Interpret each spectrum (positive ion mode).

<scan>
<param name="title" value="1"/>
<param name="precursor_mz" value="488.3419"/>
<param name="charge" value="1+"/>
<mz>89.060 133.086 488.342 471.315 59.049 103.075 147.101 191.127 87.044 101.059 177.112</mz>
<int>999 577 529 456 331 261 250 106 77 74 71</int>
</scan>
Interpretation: Likely formula C22H46O10 ([M+NH4]+, ion C22H50NO10+). Class: Organooxygen compounds. (p = 0.97). Observed at 255 s.
Chance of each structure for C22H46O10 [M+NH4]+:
- CCCOCCOCCOCCOCCOCCOCCOCCOCCOCCOC (0.28)
- COCCOCCOCCOCCOCCOCCOCCOCCOCCOC(C)C (0.11)
- something else (0.61)
Peak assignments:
- 59.049: C3H7O+
- 87.044: C4H7O2+
- 89.060: C4H9O2+
- 101.059: C5H9O2+
- 103.075: C5H11O2+
- 133.086: C6H13O3+
- 147.101: C7H15O3+
- 177.112: C8H17O4+
- 191.127: C9H19O4+
- 471.315: C22H47O10+
- 488.342: C22H50NO10+ precursor

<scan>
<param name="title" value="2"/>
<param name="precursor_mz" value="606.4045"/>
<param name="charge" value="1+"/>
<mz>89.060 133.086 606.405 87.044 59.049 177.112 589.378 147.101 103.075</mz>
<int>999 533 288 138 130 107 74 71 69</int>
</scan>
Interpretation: Likely formula C27H56O13 ([M+NH4]+, ion C27H60NO13+). Class: Organooxygen compounds. (p = 0.99). Observed at 255 s.
Peak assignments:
- 59.049: C3H7O+
- 87.044: C4H7O2+
- 89.060: C4H9O2+
- 103.075: C5H11O2+
- 133.086: C6H13O3+
- 147.101: C7H15O3+
- 177.112: C8H17O4+
- 589.378: C27H57O13+
- 606.405: C27H60NO13+ precursor

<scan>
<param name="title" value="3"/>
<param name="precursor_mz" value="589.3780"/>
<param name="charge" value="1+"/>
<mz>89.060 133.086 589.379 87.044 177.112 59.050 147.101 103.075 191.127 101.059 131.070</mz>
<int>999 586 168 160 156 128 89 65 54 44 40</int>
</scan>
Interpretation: Composition C27H57O13+; not identified further. Class: Organooxygen compounds. (p = 0.91). Observed at 255 s.
Peak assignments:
- 59.050: C3H7O+
- 87.044: C4H7O2+
- 89.060: C4H9O2+
- 101.059: C5H9O2+
- 103.075: C5H11O2+
- 131.070: C6H11O3+
- 133.086: C6H13O3+
- 147.101: C7H15O3+
- 177.112: C8H17O4+
- 191.127: C9H19O4+
- 589.379: C27H57O13+ precursor

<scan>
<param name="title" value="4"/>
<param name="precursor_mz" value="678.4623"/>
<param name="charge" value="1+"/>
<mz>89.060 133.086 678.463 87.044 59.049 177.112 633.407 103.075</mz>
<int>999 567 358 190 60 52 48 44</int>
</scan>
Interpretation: Likely formula C31H64O14 ([M+NH4]+, ion C31H68NO14+). Class: Organooxygen compounds. (p = 0.92). Observed at 263 s.
Peak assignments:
- 59.049: C3H7O+
- 87.044: C4H7O2+
- 89.060: C4H9O2+
- 103.075: C5H11O2+
- 133.086: C6H13O3+
- 177.112: C8H17O4+
- 678.463: C31H68NO14+ precursor

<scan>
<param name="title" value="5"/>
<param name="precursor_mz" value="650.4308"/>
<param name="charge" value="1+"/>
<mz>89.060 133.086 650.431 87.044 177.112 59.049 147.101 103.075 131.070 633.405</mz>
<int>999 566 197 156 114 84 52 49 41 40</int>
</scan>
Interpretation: Likely formula C29H60O14 ([M+NH4]+, ion C29H64NO14+). Class: Organooxygen compounds. (p = 0.92). Observed at 265 s.
Peak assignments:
- 59.049: C3H7O+
- 87.044: C4H7O2+
- 89.060: C4H9O2+
- 103.075: C5H11O2+
- 131.070: C6H11O3+
- 133.086: C6H13O3+
- 147.101: C7H15O3+
- 177.112: C8H17O4+
- 633.405: C29H61O14+
- 650.431: C29H64NO14+ precursor

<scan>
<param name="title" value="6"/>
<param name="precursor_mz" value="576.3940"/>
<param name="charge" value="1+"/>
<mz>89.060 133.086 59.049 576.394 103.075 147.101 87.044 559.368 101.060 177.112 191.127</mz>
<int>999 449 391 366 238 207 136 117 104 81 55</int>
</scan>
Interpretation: Likely formula C26H54O12 ([M+NH4]+, ion C26H58NO12+). Class: Organooxygen compounds. (p = 0.97). Observed at 266 s.
Chance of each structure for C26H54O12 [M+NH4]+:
- COCCOCCOCCOCCOCCOCCOCCOCCOCCOCCOCCOC(C)C (0.21)
- CCCOCCOCCOCCOCCOCCOCCOCCOCCOCCOCCOCCOC (0.09)
- CCCOCCOCCOCCOCC(COCCOCCOCCOC)OCCOCCOCCOC (0.04)
- something else (0.66)
Peak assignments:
- 59.049: C3H7O+
- 87.044: C4H7O2+
- 89.060: C4H9O2+
- 101.060: C5H9O2+
- 103.075: C5H11O2+
- 133.086: C6H13O3+
- 147.101: C7H15O3+
- 177.112: C8H17O4+
- 191.127: C9H19O4+
- 559.368: C26H55O12+
- 576.394: C26H58NO12+ precursor

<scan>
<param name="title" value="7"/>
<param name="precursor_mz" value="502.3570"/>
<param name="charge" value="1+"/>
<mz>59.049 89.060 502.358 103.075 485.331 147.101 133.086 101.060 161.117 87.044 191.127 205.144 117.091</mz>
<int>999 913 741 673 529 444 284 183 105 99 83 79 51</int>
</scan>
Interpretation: Likely formula C23H48O10 ([M+NH4]+, ion C23H52NO10+). Class: Organooxygen compounds. (p = 0.97). Observed at 277 s.
Chance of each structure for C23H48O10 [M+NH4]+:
- CCCCOCCOCCOCCOCCOCCOCCOCCOCCOCCOC (0.20)
- something else (0.80)
Peak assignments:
- 59.049: C3H7O+
- 87.044: C4H7O2+
- 89.060: C4H9O2+
- 101.060: C5H9O2+
- 103.075: C5H11O2+
- 117.091: C6H13O2+
- 133.086: C6H13O3+
- 147.101: C7H15O3+
- 161.117: C8H17O3+
- 191.127: C9H19O4+
- 205.144: C10H21O4+
- 485.331: C23H49O10+
- 502.358: C23H52NO10+ precursor

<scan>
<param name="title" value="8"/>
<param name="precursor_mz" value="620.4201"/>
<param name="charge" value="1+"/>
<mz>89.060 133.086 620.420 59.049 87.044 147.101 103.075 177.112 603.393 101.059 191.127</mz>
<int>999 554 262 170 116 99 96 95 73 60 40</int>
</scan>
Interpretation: Likely formula C28H58O13 ([M+NH4]+, ion C28H62NO13+). Class: Organooxygen compounds. (p = 0.97). Observed at 278 s.
Peak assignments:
- 59.049: C3H7O+
- 87.044: C4H7O2+
- 89.060: C4H9O2+
- 101.059: C5H9O2+
- 103.075: C5H11O2+
- 133.086: C6H13O3+
- 147.101: C7H15O3+
- 177.112: C8H17O4+
- 191.127: C9H19O4+
- 603.393: C28H59O13+
- 620.420: C28H62NO13+ precursor

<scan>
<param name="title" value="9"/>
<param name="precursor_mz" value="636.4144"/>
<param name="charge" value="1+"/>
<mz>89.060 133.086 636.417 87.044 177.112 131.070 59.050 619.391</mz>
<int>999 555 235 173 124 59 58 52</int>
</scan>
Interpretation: Likely formula C28H58O14 ([M+NH4]+, ion C28H62NO14+). Class: Organooxygen compounds. (p = 0.93). Observed at 279 s.
Chance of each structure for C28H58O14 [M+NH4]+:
- CCOCCOCCOCCOCCOCCOCCOCCOCCOCCOCCOCCOCCOCCO (0.19)
- OCCOCCOCCOCCOCCOCCOCCCCOCCOCCOCCOCCOCCOCCO (in silico) (0.13)
- something else (0.68)
Peak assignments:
- 59.050: C3H7O+
- 87.044: C4H7O2+
- 89.060: C4H9O2+
- 131.070: C6H11O3+
- 133.086: C6H13O3+
- 177.112: C8H17O4+
- 636.417: C28H62NO14+ precursor

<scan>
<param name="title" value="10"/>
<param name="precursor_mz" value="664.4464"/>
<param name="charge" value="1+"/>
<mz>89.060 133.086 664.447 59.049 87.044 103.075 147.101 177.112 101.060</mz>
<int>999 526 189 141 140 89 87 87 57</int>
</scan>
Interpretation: Likely formula C30H62O14 ([M+NH4]+, ion C30H66NO14+). Class: Organooxygen compounds. (p = 0.97). Observed at 283 s.
Peak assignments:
- 59.049: C3H7O+
- 87.044: C4H7O2+
- 89.060: C4H9O2+
- 101.060: C5H9O2+
- 103.075: C5H11O2+
- 133.086: C6H13O3+
- 147.101: C7H15O3+
- 177.112: C8H17O4+
- 664.447: C30H66NO14+ precursor

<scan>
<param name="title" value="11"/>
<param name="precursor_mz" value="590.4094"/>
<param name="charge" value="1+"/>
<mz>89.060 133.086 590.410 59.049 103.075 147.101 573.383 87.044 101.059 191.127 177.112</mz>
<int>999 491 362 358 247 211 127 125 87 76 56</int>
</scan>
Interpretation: Likely formula C27H56O12 ([M+NH4]+, ion C27H60NO12+). Class: Organooxygen compounds. (p = 0.97). Observed at 293 s.
Peak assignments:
- 59.049: C3H7O+
- 87.044: C4H7O2+
- 89.060: C4H9O2+
- 101.059: C5H9O2+
- 103.075: C5H11O2+
- 133.086: C6H13O3+
- 147.101: C7H15O3+
- 177.112: C8H17O4+
- 191.127: C9H19O4+
- 573.383: C27H57O12+
- 590.410: C27H60NO12+ precursor

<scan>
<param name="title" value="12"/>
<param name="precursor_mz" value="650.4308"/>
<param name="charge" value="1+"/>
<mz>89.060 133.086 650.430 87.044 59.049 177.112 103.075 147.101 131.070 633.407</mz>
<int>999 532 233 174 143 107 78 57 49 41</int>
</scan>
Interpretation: Likely formula C29H60O14 ([M+NH4]+, ion C29H64NO14+). Class: Organooxygen compounds. (p = 0.92). Observed at 296 s.
Peak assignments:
- 59.049: C3H7O+
- 87.044: C4H7O2+
- 89.060: C4H9O2+
- 103.075: C5H11O2+
- 131.070: C6H11O3+
- 133.086: C6H13O3+
- 147.101: C7H15O3+
- 177.112: C8H17O4+
- 650.430: C29H64NO14+ precursor

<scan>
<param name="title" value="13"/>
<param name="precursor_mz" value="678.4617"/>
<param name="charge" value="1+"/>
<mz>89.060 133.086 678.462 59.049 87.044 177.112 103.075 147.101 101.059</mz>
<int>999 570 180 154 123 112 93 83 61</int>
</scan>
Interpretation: Likely formula C31H64O14 ([M+NH4]+, ion C31H68NO14+). (p = 0.95). Observed at 307 s.
Peak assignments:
- 59.049: C3H7O+
- 87.044: C4H7O2+
- 89.060: C4H9O2+
- 101.059: C5H9O2+
- 103.075: C5H11O2+
- 133.086: C6H13O3+
- 147.101: C7H15O3+
- 177.112: C8H17O4+
- 678.462: C31H68NO14+ precursor

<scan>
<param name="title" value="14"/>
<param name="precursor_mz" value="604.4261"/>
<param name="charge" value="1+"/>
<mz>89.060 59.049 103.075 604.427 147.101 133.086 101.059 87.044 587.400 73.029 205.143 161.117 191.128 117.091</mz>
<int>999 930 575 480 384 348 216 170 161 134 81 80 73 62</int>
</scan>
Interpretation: Likely formula C28H58O12 ([M+NH4]+, ion C28H62NO12+). Class: Organooxygen compounds. (p = 0.94). Observed at 313 s.
Peak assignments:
- 59.049: C3H7O+
- 73.029: C3H5O2+
- 87.044: C4H7O2+
- 89.060: C4H9O2+
- 101.059: C5H9O2+
- 103.075: C5H11O2+
- 117.091: C6H13O2+
- 133.086: C6H13O3+
- 147.101: C7H15O3+
- 161.117: C8H17O3+
- 191.128: C9H19O4+
- 205.143: C10H21O4+
- 587.400: C28H59O12+
- 604.427: C28H62NO12+ precursor

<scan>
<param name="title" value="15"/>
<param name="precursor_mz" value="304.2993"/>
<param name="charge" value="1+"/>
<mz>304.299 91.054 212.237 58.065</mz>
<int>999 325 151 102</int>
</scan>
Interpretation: [M]+ of C21H38N: Benzododecinium, CCCCCCCCCCCC[N+](C)(C)Cc1ccccc1, or an isomer much like it. Class: Benzene and substituted derivatives. (p = 0.97). Observed at 560 s.
Chance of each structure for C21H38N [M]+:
- Benzododecinium, CCCCCCCCCCCC[N+](C)(C)Cc1ccccc1 (0.97)
- something else (0.03)
Peak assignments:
- 58.065: C3H8N+
- 91.054: C7H7+
- 212.237: C14H30N+
- 304.299: C21H38N+ precursor

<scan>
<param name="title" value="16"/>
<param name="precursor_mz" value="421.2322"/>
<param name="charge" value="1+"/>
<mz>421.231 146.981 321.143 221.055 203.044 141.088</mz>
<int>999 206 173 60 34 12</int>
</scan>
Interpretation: Likely formula C18H39O7P ([M+Na]+, ion C18H39NaO7P+). Class: Organic phosphoric acids and derivatives. (p = 1.00). Observed at 562 s.
Chance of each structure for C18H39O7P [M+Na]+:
- Tri(butoxyethyl)phosphate, CCCCOCCOP(=O)(OCCOCCCC)OCCOCCCC (0.17)
- something else (0.83)
Peak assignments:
- 141.088: C6H14NaO2+
- 146.981: C2H5NaO4P+
- 203.044: C6H13NaO4P+
- 221.055: C6H15NaO5P+
- 321.143: C12H27NaO6P+
- 421.231: C18H39NaO7P+ precursor

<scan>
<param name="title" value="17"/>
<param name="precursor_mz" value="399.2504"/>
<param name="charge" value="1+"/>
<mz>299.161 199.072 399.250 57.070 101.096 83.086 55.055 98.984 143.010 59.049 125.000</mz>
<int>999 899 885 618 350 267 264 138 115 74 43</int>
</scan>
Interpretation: Tri(butoxyethyl)phosphate, C18H39O7P, [M+H]+, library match (level 2). SMILES CCCCOCCOP(=O)(OCCOCCCC)OCCOCCCC. (Organic acids and derivatives > Organic phosphoric acids and derivatives). Observed at 562 s.
Peak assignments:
- 55.055: C4H7+
- 57.070: C4H9+
- 59.049: C3H7O+
- 83.086: C6H11+
- 98.984: H4O4P+
- 101.096: C6H13O+
- 125.000: C2H6O4P+
- 143.010: C2H8O5P+
- 199.072: C6H16O5P+
- 299.161: C12H28O6P+
- 399.250: C18H40O7P+ precursor

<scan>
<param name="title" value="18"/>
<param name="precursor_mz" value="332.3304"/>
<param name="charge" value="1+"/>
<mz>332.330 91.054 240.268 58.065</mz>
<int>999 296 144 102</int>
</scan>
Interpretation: [M]+ of C23H42N: Benzyl-dimethyl-tetradecylammonium, CCCCCCCCCCCCCC[N+](C)(C)Cc1ccccc1, or an isomer much like it. Class: Benzene and substituted derivatives. (p = 0.97). Observed at 599 s.
Chance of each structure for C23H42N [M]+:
- Benzyl-dimethyl-tetradecylammonium, CCCCCCCCCCCCCC[N+](C)(C)Cc1ccccc1 (0.97)
- something else (0.03)
Peak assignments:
- 58.065: C3H8N+
- 91.054: C7H7+
- 240.268: C16H34N+
- 332.330: C23H42N+ precursor

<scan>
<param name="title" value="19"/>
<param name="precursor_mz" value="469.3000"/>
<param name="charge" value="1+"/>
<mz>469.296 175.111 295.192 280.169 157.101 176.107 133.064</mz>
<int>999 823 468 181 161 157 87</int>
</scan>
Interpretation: Unknown. Observed at 632 s.

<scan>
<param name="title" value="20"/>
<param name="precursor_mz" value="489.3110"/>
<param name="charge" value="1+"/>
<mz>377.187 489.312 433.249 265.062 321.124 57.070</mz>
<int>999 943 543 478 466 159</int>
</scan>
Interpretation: Likely formula C29H45O4P ([M+H]+, ion C29H46O4P+). (p = 0.96). Observed at 649 s.
Chance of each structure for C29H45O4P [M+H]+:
- bis(2,4-ditert-butylphenyl) methyl phosphate, COP(=O)(Oc1ccc(C(C)(C)C)cc1C(C)(C)C)Oc1ccc(C(C)(C)C)cc1C(C)(C)C (0.30)
- Cc1cc(C(C)(C)C)c(OP(=O)(O)Oc2ccc(C(C)(C)C)cc2C(C)(C)C)c(C(C)(C)C)c1 (in silico) (0.08)
- something else (0.62)
Peak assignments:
- 57.070: C4H9+
- 265.062: C13H14O4P+
- 321.124: C17H22O4P+
- 377.187: C21H30O4P+
- 433.249: C25H38O4P+
- 489.312: C29H46O4P+ precursor

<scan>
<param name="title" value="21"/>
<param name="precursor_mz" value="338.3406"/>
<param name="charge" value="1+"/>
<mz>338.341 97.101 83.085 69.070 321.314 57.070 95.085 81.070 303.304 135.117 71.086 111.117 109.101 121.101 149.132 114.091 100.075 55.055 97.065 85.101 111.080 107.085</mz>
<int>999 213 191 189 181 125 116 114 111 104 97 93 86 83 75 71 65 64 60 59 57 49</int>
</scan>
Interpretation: FA 22:1 amide, C22H43NO, [M+H]+ (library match). The chain is known only by its carbons and double bonds. Belongs to fatty acid amide. Observed at 656 s.
Peak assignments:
- 55.055: C4H7+
- 57.070: C4H9+
- 69.070: C5H9+
- 71.086: C5H11+
- 81.070: C6H9+
- 83.085: C6H11+
- 85.101: C6H13+
- 95.085: C7H11+
- 97.065: C6H9O+
- 97.101: C7H13+
- 100.075: C5H10NO+
- 107.085: C8H11+
- 109.101: C8H13+
- 111.080: C7H11O+
- 111.117: C8H15+
- 114.091: C6H12NO+
- 121.101: C9H13+
- 135.117: C10H15+
- 149.132: C11H17+
- 303.304: C22H39+
- 321.314: C22H41O+
- 338.341: C22H44NO+ precursor

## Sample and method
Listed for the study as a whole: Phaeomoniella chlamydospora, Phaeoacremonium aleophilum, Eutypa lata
Mass spectrometer: Q Exactive
This injection: material: fungal culture extract
Data set: Fungal Siderophores
